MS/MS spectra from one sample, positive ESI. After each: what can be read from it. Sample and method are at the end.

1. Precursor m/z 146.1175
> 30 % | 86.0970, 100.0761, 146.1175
Composition C7H16NO2+; not identified further. (p = 0.99). RT 218 s. Energy setting: 35.
Peak formulas, by exact mass: 86.0970 C5H12N+ (loss of C2H4O2) | 100.0761 C5H10NO+ (loss of C2H6O) | 146.1175 precursor

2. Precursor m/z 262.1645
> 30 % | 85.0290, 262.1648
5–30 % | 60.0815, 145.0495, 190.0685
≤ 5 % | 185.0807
acylcarnitine; CAR 5:0;O; C12H23NO5; [M+H]+. RT 251 s. Energy setting: 35.
Peak formulas, by exact mass: 60.0815 C3H10N+ | 85.0290 C4H5O2+ (loss of C8H19NO3) | 145.0495 C6H9O4+ (loss of C6H15NO) | 185.0807 C9H13O4+ (loss of C3H11NO) | 262.1648 precursor

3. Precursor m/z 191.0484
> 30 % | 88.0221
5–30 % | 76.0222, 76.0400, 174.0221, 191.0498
Ion C6H11N2O3S+, likely [M+H]+ of C6H10N2O3S; structure open. Class: Carboxylic acids and derivatives. (p = 1.00). RT 226 s. Energy setting: 35.
Possible structures for C6H10N2O3S [M+H]+ (probability): 2-[[(4R)-1,3-thiazolidine-4-carbonyl]amino]acetic acid, O=C(O)CNC(=O)C1CSCN1 (in silico) (19%) | something else (81%)
Peak formulas, by exact mass: 76.0222 C2H6NS+ (loss of C4H5NO3) | 76.0400 C2H6NO2+ (loss of C4H5NOS) | 88.0221 C3H6NS+ (loss of C3H5NO3) | 174.0221 C6H8NO3S+ (loss of NH3) | 191.0498 precursor

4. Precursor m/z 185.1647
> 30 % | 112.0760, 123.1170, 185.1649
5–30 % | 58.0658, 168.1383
Composition C10H21N2O+; not identified further. (p = 1.00). RT 298 s. Energy setting: 35.
Peak formulas, by exact mass: 58.0658 C3H8N+ (loss of C7H13NO) | 112.0760 C6H10NO+ (loss of C4H11N) | 123.1170 C9H15+ (loss of CH6N2O) | 168.1383 C10H18NO+ (loss of NH3) | 185.1649 precursor

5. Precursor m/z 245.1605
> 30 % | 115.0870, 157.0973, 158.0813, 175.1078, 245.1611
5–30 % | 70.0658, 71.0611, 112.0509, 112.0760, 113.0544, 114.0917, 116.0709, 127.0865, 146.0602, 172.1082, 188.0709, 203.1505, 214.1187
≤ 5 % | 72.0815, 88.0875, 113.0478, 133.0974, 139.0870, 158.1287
Ion C10H21N4O3+, likely [M+H]+ of C10H20N4O3; structure open. Class: Carboxylic acids and derivatives. (p = 0.97). RT 300 s. Energy setting: 35.
Possible structures for C10H20N4O3 [M+H]+ (probability): CN=C(NC)NCCCC(NC(C)=O)C(=O)O (in silico) (23%) | something else (77%)
Peak formulas, by exact mass: 70.0658 C4H8N+ (loss of C6H13N3O3) | 71.0611 C3H7N2+ (loss of C7H14N2O3) | 72.0815 C4H10N+ (loss of C6H11N3O3) | 88.0875 C3H10N3+ (loss of C7H11NO3) | 112.0509 C4H6N3O+ (loss of C6H15NO2) | 112.0760 C6H10NO+ (loss of C4H11N3O2) | 114.0917 C6H12NO+ (loss of C4H9N3O2) | 115.0870 C5H11N2O+ (loss of C5H10N2O2) | 116.0709 C5H10NO2+ (loss of C5H11N3O) | 127.0865 C6H11N2O+ (loss of C4H10N2O2) | 133.0974 C5H13N2O2+ (loss of C5H8N2O) | 139.0870 C7H11N2O+ (loss of C3H10N2O2) | 157.0973 C7H13N2O2+ (loss of C3H8N2O) | 158.0813 C7H12NO3+ (loss of C3H9N3) | 158.1287 C7H16N3O+ (loss of C3H5NO2) | 172.1082 C7H14N3O2+ (loss of C3H7NO) | 175.1078 C7H15N2O3+ (loss of C3H6N2) | 203.1505 C8H19N4O2+ (loss of C2H2O) | 214.1187 C9H16N3O3+ (loss of CH5N) | 245.1611 precursor

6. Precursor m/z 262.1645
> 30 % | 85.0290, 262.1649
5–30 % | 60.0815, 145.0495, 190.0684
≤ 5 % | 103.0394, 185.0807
Fragments are those of a acylcarnitine. Mass fits CAR 5:0;O, C12H23NO5, as [M+H]+. RT 222 s. Energy setting: 35.
Peak formulas, by exact mass: 60.0815 C3H10N+ | 85.0290 C4H5O2+ (loss of C8H19NO3) | 103.0394 C4H7O3+ (loss of C8H17NO2) | 145.0495 C6H9O4+ (loss of C6H15NO) | 185.0807 C9H13O4+ (loss of C3H11NO) | 262.1649 precursor

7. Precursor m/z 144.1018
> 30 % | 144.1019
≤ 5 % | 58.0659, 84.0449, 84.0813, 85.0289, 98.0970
Composition C7H14NO2+; not identified further. (p = 0.98). RT 260 s. Energy setting: 35.
Peak formulas, by exact mass: 58.0659 C3H8N+ (loss of C4H6O2) | 84.0449 C4H6NO+ (loss of C3H8O) | 84.0813 C5H10N+ (loss of C2H4O2) | 85.0289 C4H5O2+ (loss of C3H9N) | 98.0970 C6H12N+ (loss of CH2O2) | 144.1019 precursor

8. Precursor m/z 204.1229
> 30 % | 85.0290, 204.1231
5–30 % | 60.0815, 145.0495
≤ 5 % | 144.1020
Composition C9H18NO4+; not identified further. Class: Carboxylic acids and derivatives. (p = 1.00). RT 235 s. Energy setting: 35.
Peak formulas, by exact mass: 60.0815 C3H10N+ (loss of C6H8O4) | 85.0290 C4H5O2+ (loss of C5H13NO2) | 144.1020 C7H14NO2+ (loss of C2H4O2) | 145.0495 C6H9O4+ (loss of C3H9N) | 204.1231 precursor

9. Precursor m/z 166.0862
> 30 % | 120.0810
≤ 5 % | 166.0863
Putatively Phenylalanine (C9H11NO2, [M+H]+): NC(Cc1ccccc1)C(=O)O. Class: Organic acids and derivatives / Carboxylic acids and derivatives. RT 235 s. Energy setting: 35.
Peak formulas, by exact mass: 120.0810 C8H10N+ (loss of CH2O2) | 166.0863 precursor

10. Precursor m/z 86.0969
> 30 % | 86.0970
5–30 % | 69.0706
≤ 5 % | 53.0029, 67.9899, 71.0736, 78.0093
Composition C5H12N+; not identified further. (p = 0.92). RT 258 s. Energy setting: 35.
Peak formulas, by exact mass: 69.0706 C5H9+ (loss of NH3) | 86.0970 precursor

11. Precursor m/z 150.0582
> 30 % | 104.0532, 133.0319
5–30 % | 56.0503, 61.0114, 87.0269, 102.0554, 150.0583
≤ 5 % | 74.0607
[M+H]+ of Methionine (C5H11NO2S); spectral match. CSCCC(N)C(=O)O Isomers are not excluded. RT 288 s. Energy setting: 35.
Peak formulas, by exact mass: 56.0503 C3H6N+ (loss of C2H6O2S) | 61.0114 C2H5S+ (loss of C3H7NO2) | 74.0607 C3H8NO+ (loss of C2H4OS) | 87.0269 C4H7S+ (loss of CH5NO2) | 102.0554 C4H8NO2+ (loss of CH4S) | 104.0532 C4H10NS+ (loss of CH2O2) | 133.0319 C5H9O2S+ (loss of NH3) | 150.0583 precursor

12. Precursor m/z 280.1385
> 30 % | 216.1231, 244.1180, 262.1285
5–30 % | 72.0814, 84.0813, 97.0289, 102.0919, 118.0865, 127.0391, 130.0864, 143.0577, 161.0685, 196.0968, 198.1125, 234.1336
Level 3: related to the [M+H]+ ion of a known compound, CC(C)(C)C(N)C(=O)OCC(=O)C(O)C(O)C(O)CO, with -CH2 (-14.0157 Da). (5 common, 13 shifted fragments) So [M+H]+ of C11H21NO7. Most simply one CH2 fewer (demethylated form or lower homolog), position undetermined. Treat the relationship as a lead only. RT 293 s. Energy setting: 35.
Peak formulas, by exact mass: 72.0814 C4H10N+ | 84.0813 C5H10N+ (loss of C6H12O7) | 97.0289 C5H5O2+ (loss of C6H17NO5) | 102.0919 C5H12NO+ (loss of C6H10O6) | 118.0865 C5H12NO2+ (loss of C6H10O5) | 130.0864 C6H12NO2+ (loss of C5H10O5) | 196.0968 C10H14NO3+ (loss of CH8O4) | 198.1125 C10H16NO3+ (loss of CH6O4) | 216.1231 C10H18NO4+ (loss of CH2O2 + H2O) | 234.1336 C10H20NO5+ (loss of CH2O2) | 244.1180 C11H18NO5+ (loss of 2 H2O) | 262.1285 C11H20NO6+ (loss of H2O)

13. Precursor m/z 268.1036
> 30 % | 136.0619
Composition C10H14N5O4+; not identified further. (p = 0.94). RT 226 s. Energy setting: 35.
Possible structures for C10H13N5O4 [M+H]+ (probability): Adenosine, Nc1ncnc2c1ncn2C1OC(CO)C(O)C1O (18%) | 2-(hydroxymethyl)-5-(2-imino-1H-purin-9-yl)oxolane-3,4-diol, N=c1nc2c(c[nH]1)ncn2C1OC(CO)C(O)C1O (5%) | something else (77%)
Peak formulas, by exact mass: 136.0619 C5H6N5+ (loss of C5H8O4)

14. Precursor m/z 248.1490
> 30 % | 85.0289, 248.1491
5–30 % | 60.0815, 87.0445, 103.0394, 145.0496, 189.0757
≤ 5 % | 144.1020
C11H21NO5, seen as [M+H]+: CAR 4:0;O. The places of the oxygens and of any double bond are not determined. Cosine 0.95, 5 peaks. RT 270 s. Energy setting: 35.
Peak formulas, by exact mass: 60.0815 C3H10N+ (loss of C8H12O5) | 85.0289 C4H5O2+ (loss of C7H17NO3) | 103.0394 C4H7O3+ (loss of C7H15NO2) | 144.1020 C7H14NO2+ (loss of C4H8O3) | 189.0757 C8H13O5+ (loss of C3H9N) | 248.1491 precursor

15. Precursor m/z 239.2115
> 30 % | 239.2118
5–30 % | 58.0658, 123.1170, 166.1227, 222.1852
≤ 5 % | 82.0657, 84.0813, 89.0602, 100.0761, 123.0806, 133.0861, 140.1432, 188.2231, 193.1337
Ion C14H27N2O+, likely [M+H]+ of C14H26N2O; structure open. (p = 0.80). RT 243 s. Energy setting: 35.
Possible structures for C14H26N2O [M+H]+ (probability): 1-(2,2,6,6-tetramethylpiperidin-4-yl)piperidin-2-one, CC1(C)CC(N2CCCCC2=O)CC(C)(C)N1 (42%) | 3-methyl-N-(2,2,6,6-tetramethylpiperidin-4-yl)but-2-enamide, CC(C)=CC(=O)NC1CC(C)(C)NC(C)(C)C1 (11%) | 2-methyl-N-(2,2,6,6-tetramethylpiperidin-4-yl)but-2-enamide, CC=C(C)C(=O)NC1CC(C)(C)NC(C)(C)C1 (4%) | N-(2,2,6,6-tetramethylpiperidin-4-yl)cyclobutanecarboxamide, CC1(C)CC(NC(=O)C2CCC2)CC(C)(C)N1 (3%) | something else (40%)
Peak formulas, by exact mass: 58.0658 C3H8N+ (loss of C11H19NO) | 82.0657 C5H8N+ (loss of C9H19NO) | 84.0813 C5H10N+ (loss of C9H17NO) | 100.0761 C5H10NO+ (loss of C9H17N) | 123.0806 C8H11O+ (loss of C6H16N2) | 123.1170 C9H15+ (loss of C5H12N2O) | 140.1432 C9H18N+ (loss of C5H9NO) | 166.1227 C10H16NO+ (loss of C4H11N) | 222.1852 C14H24NO+ (loss of NH3) | 239.2118 precursor

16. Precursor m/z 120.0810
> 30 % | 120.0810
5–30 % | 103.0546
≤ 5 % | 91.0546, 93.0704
Composition C8H10N+; not identified further. Possibly formed in the source. (p = 1.00). RT 233 s. Energy setting: 35.
Peak formulas, by exact mass: 91.0546 C7H7+ (loss of CH3N) | 93.0704 C7H9+ (loss of HCN) | 103.0546 C8H7+ (loss of NH3) | 120.0810 precursor

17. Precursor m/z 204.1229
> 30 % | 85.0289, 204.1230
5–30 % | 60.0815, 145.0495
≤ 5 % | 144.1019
Composition C9H18NO4+; not identified further. Class: Carboxylic acids and derivatives. (p = 1.00). RT 256 s. Energy setting: 35.
Peak formulas, by exact mass: 60.0815 C3H10N+ (loss of C6H8O4) | 85.0289 C4H5O2+ (loss of C5H13NO2) | 144.1019 C7H14NO2+ (loss of C2H4O2) | 145.0495 C6H9O4+ (loss of C3H9N) | 204.1230 precursor

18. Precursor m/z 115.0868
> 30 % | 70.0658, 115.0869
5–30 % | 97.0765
Ion C5H11N2O+, likely [M+H]+ of C5H10N2O; structure open. Class: Carboxylic acids and derivatives. (p = 0.96). RT 224 s. Energy setting: 35.
Possible structures (probability): 3-aminopiperidin-2-one, NC1CCCNC1=O as [M+H]+ (43%) | Ornithine, NCCCC(N)C(=O)O as [M+H-H2O]+ (26%) | something else (31%)
Peak formulas, by exact mass: 70.0658 C4H8N+ (loss of CH3NO) | 97.0765 C5H9N2+ (loss of H2O) | 115.0869 precursor

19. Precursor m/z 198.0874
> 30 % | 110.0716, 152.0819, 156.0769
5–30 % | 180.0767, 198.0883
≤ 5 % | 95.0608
Level 2: N-Acetylhistidine | C8H11N3O3 | [M+H]+ | CC(=O)NC(Cc1cnc[nH]1)C(=O)O Regioisomers cannot be ruled out by MS2. Belongs to Organic acids and derivatives / Carboxylic acids and derivatives. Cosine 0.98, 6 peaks. RT 257 s. Energy setting: 35.
Peak formulas, by exact mass: 95.0608 C5H7N2+ (loss of C3H5NO3) | 110.0716 C5H8N3+ histidine immonium | 152.0819 C7H10N3O+ (loss of CH2O2) | 156.0769 C6H10N3O2+ (loss of C2H2O) | 180.0767 C8H10N3O2+ (loss of H2O) | 198.0883 precursor

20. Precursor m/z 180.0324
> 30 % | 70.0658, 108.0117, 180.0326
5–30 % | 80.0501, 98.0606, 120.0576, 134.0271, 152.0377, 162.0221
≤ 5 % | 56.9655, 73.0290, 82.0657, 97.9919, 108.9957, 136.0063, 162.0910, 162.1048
Composition C5H10NO4S+; not identified further. (p = 0.99). RT 242 s. Energy setting: 35.
Peak formulas, by exact mass: 70.0658 C4H8N+ (loss of CH2O4S) | 73.0290 C3H5O2+ (loss of C2H5NO2S) | 80.0501 C5H6N+ (loss of H4O4S) | 82.0657 C5H8N+ (loss of H2O4S) | 98.0606 C5H8NO+ (loss of H2O3S) | 108.0117 C2H6NO2S+ (loss of C3H4O2) | 108.9957 C2H5O3S+ (loss of C3H5NO) | 134.0271 C4H8NO2S+ (loss of CH2O2) | 136.0063 C3H6NO3S+ (loss of C2H4O) | 152.0377 C4H10NO3S+ (loss of CO) | 162.0221 C5H8NO3S+ (loss of H2O) | 180.0326 precursor

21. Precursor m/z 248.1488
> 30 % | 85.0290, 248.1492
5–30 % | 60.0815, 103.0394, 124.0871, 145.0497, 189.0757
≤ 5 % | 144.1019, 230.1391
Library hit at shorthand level: CAR 4:0;O | C11H21NO5 | [M+H]+. Class: acylcarnitine. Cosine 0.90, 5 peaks. RT 249 s. Energy setting: 35.
Peak formulas, by exact mass: 60.0815 C3H10N+ (loss of C8H12O5) | 85.0290 C4H5O2+ (loss of C7H17NO3) | 103.0394 C4H7O3+ (loss of C7H15NO2) | 144.1019 C7H14NO2+ (loss of C4H8O3) | 189.0757 C8H13O5+ (loss of C3H9N) | 248.1492 precursor

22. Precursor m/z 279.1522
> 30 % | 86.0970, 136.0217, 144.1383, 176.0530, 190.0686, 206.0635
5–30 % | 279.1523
Ion C15H23N2OS+, likely [M+H]+ of C15H22N2OS; structure open. Class: Benzothiazoles. (p = 0.92). RT 226 s. Energy setting: 35.
Peak formulas, by exact mass: 86.0970 C5H12N+ (loss of C10H11NOS) | 136.0217 C7H6NS+ (loss of C8H17NO) | 144.1383 C8H18NO+ (loss of C7H5NS) | 176.0530 C10H10NS+ (loss of C5H13NO) | 190.0686 C11H12NS+ (loss of C4H11NO) | 206.0635 C11H12NOS+ (loss of C4H11N) | 279.1523 precursor
